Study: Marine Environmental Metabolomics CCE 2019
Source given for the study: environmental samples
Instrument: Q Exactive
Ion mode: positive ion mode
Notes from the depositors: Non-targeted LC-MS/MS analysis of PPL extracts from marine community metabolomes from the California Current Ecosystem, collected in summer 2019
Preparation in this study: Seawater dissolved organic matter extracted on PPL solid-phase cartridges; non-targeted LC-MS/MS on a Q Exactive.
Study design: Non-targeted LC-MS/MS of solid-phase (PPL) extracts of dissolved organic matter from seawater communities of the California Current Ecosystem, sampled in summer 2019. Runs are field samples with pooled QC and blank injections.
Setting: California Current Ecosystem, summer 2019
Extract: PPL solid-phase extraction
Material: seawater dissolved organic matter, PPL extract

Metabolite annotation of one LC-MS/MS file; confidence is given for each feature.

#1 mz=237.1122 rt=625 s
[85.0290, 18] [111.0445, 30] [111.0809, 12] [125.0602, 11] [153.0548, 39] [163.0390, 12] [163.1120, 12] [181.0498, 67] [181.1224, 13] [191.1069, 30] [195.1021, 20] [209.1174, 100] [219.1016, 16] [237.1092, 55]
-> No confident match or formula.

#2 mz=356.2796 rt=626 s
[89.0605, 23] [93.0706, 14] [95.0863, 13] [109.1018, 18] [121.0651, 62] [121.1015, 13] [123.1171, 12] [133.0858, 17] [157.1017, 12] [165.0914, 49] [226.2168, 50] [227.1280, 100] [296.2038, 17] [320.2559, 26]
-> Ion formula C20H38NO4+; adduct and structure open. Confidence 1.00.
Peaks:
  227.1280 = C12H19O4+
  226.2168 = C14H28NO+
  165.0914 = C10H13O2+
  157.1017 = C12H13+
  123.1171 = C9H15+
  121.1015 = C9H13+
  121.0651 = C8H9O+
  109.1018 = C8H13+
  95.0863 = C7H11+
  93.0706 = C7H9+

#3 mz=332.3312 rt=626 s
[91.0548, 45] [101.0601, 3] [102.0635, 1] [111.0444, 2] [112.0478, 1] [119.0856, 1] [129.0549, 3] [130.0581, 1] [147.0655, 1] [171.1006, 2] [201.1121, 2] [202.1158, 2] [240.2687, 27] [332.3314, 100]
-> [M]+ of C23H42N: Benzyl-dimethyl-tetradecylammonium, CCCCCCCCCCCCCC[N+](C)(C)Cc1ccccc1, or an isomer much like it. Likely class: Benzene and substituted derivatives. Confidence 0.95.
Peaks:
  332.3314 = C23H42N+ precursor
  240.2687 = C16H34N+
  91.0548 = C7H7+
Candidates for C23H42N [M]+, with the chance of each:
  Benzyl-dimethyl-tetradecylammonium, CCCCCCCCCCCCCC[N+](C)(C)Cc1ccccc1 (0.95)
  none of these (0.05)

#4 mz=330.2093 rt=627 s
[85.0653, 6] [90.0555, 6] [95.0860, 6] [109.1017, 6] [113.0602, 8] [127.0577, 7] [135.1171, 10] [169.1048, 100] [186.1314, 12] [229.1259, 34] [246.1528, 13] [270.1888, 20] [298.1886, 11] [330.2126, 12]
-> Ion C17H32NO3S+, likely [M+H]+ of C17H31NO3S; structure open. Confidence 0.91.
Peaks:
  330.2126 = C17H32NO3S+ precursor
  270.1888 = C15H28NOS+
  246.1528 = C12H24NO2S+
  229.1259 = C12H21O2S+
  186.1314 = C10H20NS+
  169.1048 = C10H17S+
  135.1171 = C10H15+
  127.0577 = C7H11S+
  113.0602 = C6H9O2+
  109.1017 = C8H13+
  95.0860 = C7H11+
  90.0555 = C3H8NO2+
  85.0653 = C5H9O+

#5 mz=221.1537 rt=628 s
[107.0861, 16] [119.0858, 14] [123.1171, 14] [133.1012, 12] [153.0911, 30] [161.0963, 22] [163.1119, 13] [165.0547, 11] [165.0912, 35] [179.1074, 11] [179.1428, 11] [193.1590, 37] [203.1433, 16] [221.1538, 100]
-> Ion C14H21O2+, likely [M+H]+ of C14H20O2; structure open. Confidence 0.92.
Peaks:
  221.1538 = C14H21O2+ precursor
  203.1433 = C14H19O+
  193.1590 = C13H21O+
  179.1074 = C11H15O2+
  165.0912 = C10H13O2+
  163.1119 = C11H15O+
  161.0963 = C11H13O+
  153.0911 = C9H13O2+
  133.1012 = C10H13+
  123.1171 = C9H15+
  119.0858 = C9H11+
  107.0861 = C8H11+

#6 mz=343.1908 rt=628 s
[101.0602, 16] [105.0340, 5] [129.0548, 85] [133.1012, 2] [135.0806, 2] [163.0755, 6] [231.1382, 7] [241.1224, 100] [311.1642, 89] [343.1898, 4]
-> Ion C21H27O4+, likely [M+H]+ of C21H26O4; structure open. Confidence 0.95.
Peaks:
  343.1898 = C21H27O4+ precursor
  241.1224 = C16H17O2+
  231.1382 = C15H19O2+
  163.0755 = C10H11O2+
  129.0548 = C6H9O3+
  105.0340 = C7H5O+
  101.0602 = C5H9O2+

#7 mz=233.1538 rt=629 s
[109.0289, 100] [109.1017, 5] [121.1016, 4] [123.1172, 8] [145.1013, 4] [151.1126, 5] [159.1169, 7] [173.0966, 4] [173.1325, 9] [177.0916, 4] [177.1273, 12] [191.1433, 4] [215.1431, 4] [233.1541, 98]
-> Ion formula C15H21O2+; adduct and structure open. Confidence 1.00.
Peaks:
  233.1541 = C15H21O2+ precursor
  215.1431 = C15H19O+
  191.1433 = C13H19O+
  177.1273 = C12H17O+
  177.0916 = C11H13O2+
  173.1325 = C13H17+
  159.1169 = C12H15+
  151.1126 = C10H15O+
  123.1172 = C9H15+
  121.1016 = C9H13+
  109.1017 = C8H13+
  109.0289 = C6H5O2+

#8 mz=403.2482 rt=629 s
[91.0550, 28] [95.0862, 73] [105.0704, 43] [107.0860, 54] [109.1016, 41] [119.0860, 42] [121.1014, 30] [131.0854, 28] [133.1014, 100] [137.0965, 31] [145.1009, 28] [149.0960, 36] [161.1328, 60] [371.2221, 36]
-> Ion formula C24H35O5+; adduct and structure open. Confidence 1.00.
Peaks:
  371.2221 = C23H31O4+
  161.1328 = C12H17+
  149.0960 = C10H13O+
  145.1009 = C11H13+
  137.0965 = C9H13O+
  133.1014 = C10H13+
  131.0854 = C10H11+
  121.1014 = C9H13+
  119.0860 = C9H11+
  109.1016 = C8H13+
  107.0860 = C8H11+
  105.0704 = C8H9+
  95.0862 = C7H11+
  91.0550 = C7H7+

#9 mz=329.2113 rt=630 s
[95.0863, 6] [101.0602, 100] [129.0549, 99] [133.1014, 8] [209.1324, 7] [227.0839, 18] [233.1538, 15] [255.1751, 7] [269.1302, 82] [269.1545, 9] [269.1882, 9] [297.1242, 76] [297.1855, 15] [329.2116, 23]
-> Ion formula C21H29O3+; adduct and structure open. Confidence 0.99.
Peaks:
  329.2116 = C21H29O3+ precursor
  297.1855 = C20H25O2+
  269.1545 = C18H21O2+
  255.1751 = C18H23O+
  233.1538 = C15H21O2+
  133.1014 = C10H13+
  129.0549 = C6H9O3+
  101.0602 = C5H9O2+
  95.0863 = C7H11+

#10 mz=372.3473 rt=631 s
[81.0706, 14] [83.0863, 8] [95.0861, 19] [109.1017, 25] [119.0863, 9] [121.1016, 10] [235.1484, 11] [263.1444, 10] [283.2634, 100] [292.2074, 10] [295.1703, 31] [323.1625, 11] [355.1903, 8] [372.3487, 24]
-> Ion formula C22H46NO3+; adduct and structure open. Confidence 0.97.
Peaks:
  372.3487 = C22H46NO3+ precursor
  283.2634 = C18H35O2+
  121.1016 = C9H13+
  119.0863 = C9H11+
  109.1017 = C8H13+
  95.0861 = C7H11+
  83.0863 = C6H11+
  81.0706 = C6H9+

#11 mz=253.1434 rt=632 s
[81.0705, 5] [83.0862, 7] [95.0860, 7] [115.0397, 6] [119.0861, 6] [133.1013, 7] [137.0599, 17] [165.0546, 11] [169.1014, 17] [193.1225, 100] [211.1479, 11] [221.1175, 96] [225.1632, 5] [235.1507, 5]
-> Ion C14H21O4+, likely [M+H]+ of C14H20O4; structure open. Confidence 0.94.
Peaks:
  221.1175 = C13H17O3+
  193.1225 = C12H17O2+
  169.1014 = C13H13+
  165.0546 = C9H9O3+
  137.0599 = C8H9O2+
  133.1013 = C10H13+
  119.0861 = C9H11+
  115.0397 = C5H7O3+
  95.0860 = C7H11+
  83.0862 = C6H11+
  81.0705 = C6H9+
Candidates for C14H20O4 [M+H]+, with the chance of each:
  COC(=O)CCC(=O)C1=C(C)C(=O)CCC1(C)C (in silico) (0.09)
  COC(=O)C1(C)CC2C(=O)CC1(C)C(=O)C2(C)C (0.07)
  none of these (0.84)

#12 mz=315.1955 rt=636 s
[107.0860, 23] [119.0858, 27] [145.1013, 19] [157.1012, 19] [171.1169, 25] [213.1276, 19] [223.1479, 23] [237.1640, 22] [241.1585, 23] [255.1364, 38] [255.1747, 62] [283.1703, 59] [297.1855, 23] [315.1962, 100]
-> Ion formula C20H27O3+; adduct and structure open. Confidence 1.00.
Peaks:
  315.1962 = C20H27O3+ precursor
  297.1855 = C20H25O2+
  283.1703 = C19H23O2+
  255.1747 = C18H23O+
  237.1640 = C18H21+
  213.1276 = C15H17O+
  171.1169 = C13H15+
  157.1012 = C12H13+
  145.1013 = C11H13+
  119.0858 = C9H11+
  107.0860 = C8H11+

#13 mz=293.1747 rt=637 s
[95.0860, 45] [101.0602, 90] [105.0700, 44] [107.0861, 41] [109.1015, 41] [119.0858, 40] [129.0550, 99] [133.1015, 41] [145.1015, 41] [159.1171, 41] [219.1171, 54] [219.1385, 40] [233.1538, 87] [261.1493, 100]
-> Ion formula C17H25O4+; adduct and structure open. Confidence 0.99.
Peaks:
  261.1493 = C16H21O3+
  233.1538 = C15H21O2+
  219.1385 = C14H19O2+
  159.1171 = C12H15+
  145.1015 = C11H13+
  133.1015 = C10H13+
  129.0550 = C6H9O3+
  119.0858 = C9H11+
  109.1015 = C8H13+
  107.0861 = C8H11+
  105.0700 = C8H9+
  101.0602 = C5H9O2+
  95.0860 = C7H11+

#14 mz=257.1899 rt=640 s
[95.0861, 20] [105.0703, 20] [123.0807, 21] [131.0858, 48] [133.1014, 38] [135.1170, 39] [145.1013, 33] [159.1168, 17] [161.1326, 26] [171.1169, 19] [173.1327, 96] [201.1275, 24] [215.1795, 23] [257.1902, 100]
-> Ion formula C18H25O+; adduct and structure open. Confidence 1.00.
Peaks:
  257.1902 = C18H25O+ precursor
  215.1795 = C16H23+
  201.1275 = C14H17O+
  173.1327 = C13H17+
  171.1169 = C13H15+
  161.1326 = C12H17+
  159.1168 = C12H15+
  145.1013 = C11H13+
  135.1170 = C10H15+
  133.1014 = C10H13+
  131.0858 = C10H11+
  123.0807 = C8H11O+
  105.0703 = C8H9+
  95.0861 = C7H11+

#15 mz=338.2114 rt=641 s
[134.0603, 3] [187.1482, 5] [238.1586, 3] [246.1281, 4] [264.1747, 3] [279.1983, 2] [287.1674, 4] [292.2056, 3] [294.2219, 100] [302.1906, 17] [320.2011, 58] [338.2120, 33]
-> Ion formula C22H28NO2+; adduct and structure open. Confidence 1.00.
Peaks:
  338.2120 = C22H28NO2+ precursor
  320.2011 = C22H26NO+
  302.1906 = C22H24N+
  294.2219 = C21H28N+
  187.1482 = C14H19+

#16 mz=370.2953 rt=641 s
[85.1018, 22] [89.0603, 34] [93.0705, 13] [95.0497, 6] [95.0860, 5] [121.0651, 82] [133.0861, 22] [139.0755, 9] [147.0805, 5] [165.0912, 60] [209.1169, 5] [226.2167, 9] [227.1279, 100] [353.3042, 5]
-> Ion C21H40NO4+, likely [M+NH4]+ of C21H36O4; structure open. Likely class: Phenol ethers. Confidence 0.98.
Peaks:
  227.1279 = C12H19O4+
  226.2167 = C14H28NO+
  165.0912 = C10H13O2+
  147.0805 = C10H11O+
  139.0755 = C8H11O2+
  121.0651 = C8H9O+
  95.0860 = C7H11+
  95.0497 = C6H7O+
  93.0705 = C7H9+
  85.1018 = C6H13+
Candidates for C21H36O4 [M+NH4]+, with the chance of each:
  CCCCCCC(C)(C)c1ccc(OCCOCCOCCO)cc1 (0.29)
  none of these (0.71)

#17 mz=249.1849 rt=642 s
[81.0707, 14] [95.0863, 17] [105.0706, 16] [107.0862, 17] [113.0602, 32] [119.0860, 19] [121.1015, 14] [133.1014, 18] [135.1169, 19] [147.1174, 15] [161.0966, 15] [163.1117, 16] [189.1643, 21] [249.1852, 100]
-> Ion formula C16H25O2+; adduct and structure open. Confidence 1.00.
Peaks:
  249.1852 = C16H25O2+ precursor
  189.1643 = C14H21+
  163.1117 = C11H15O+
  161.0966 = C11H13O+
  147.1174 = C11H15+
  135.1169 = C10H15+
  133.1014 = C10H13+
  121.1015 = C9H13+
  119.0860 = C9H11+
  113.0602 = C6H9O2+
  107.0862 = C8H11+
  105.0706 = C8H9+
  95.0863 = C7H11+
  81.0707 = C6H9+

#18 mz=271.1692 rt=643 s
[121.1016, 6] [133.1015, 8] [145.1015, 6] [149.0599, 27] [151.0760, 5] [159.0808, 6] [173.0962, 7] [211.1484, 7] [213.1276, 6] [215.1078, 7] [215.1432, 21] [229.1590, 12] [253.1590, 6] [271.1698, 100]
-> Ion formula C18H23O2+; adduct and structure open. Confidence 1.00.
Peaks:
  271.1698 = C18H23O2+ precursor
  253.1590 = C18H21O+
  229.1590 = C16H21O+
  215.1432 = C15H19O+
  215.1078 = C14H15O2+
  213.1276 = C15H17O+
  211.1484 = C16H19+
  159.0808 = C11H11O+
  151.0760 = C9H11O2+
  149.0599 = C9H9O2+
  145.1015 = C11H13+
  133.1015 = C10H13+
  121.1016 = C9H13+

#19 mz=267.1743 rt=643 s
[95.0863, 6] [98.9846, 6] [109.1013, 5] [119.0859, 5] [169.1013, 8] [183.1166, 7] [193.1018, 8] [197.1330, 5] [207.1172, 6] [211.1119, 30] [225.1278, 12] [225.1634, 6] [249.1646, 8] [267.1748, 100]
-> Ion formula C19H23O+; adduct and structure open. Confidence 1.00.
Peaks:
  267.1748 = C19H23O+ precursor
  249.1646 = C19H21+
  225.1278 = C16H17O+
  211.1119 = C15H15O+
  207.1172 = C16H15+
  197.1330 = C15H17+
  193.1018 = C15H13+
  169.1013 = C13H13+
  119.0859 = C9H11+
  109.1013 = C8H13+
  95.0863 = C7H11+

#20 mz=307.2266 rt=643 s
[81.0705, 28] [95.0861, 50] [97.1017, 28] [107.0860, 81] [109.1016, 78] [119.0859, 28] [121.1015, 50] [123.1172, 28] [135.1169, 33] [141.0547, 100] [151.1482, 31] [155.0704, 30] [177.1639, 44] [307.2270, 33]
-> Ion formula C19H31O3+; adduct and structure open. Confidence 1.00.
Peaks:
  307.2270 = C19H31O3+ precursor
  177.1639 = C13H21+
  155.0704 = C8H11O3+
  151.1482 = C11H19+
  141.0547 = C7H9O3+
  135.1169 = C10H15+
  123.1172 = C9H15+
  121.1015 = C9H13+
  119.0859 = C9H11+
  109.1016 = C8H13+
  107.0860 = C8H11+
  97.1017 = C7H13+
  95.0861 = C7H11+
  81.0705 = C6H9+
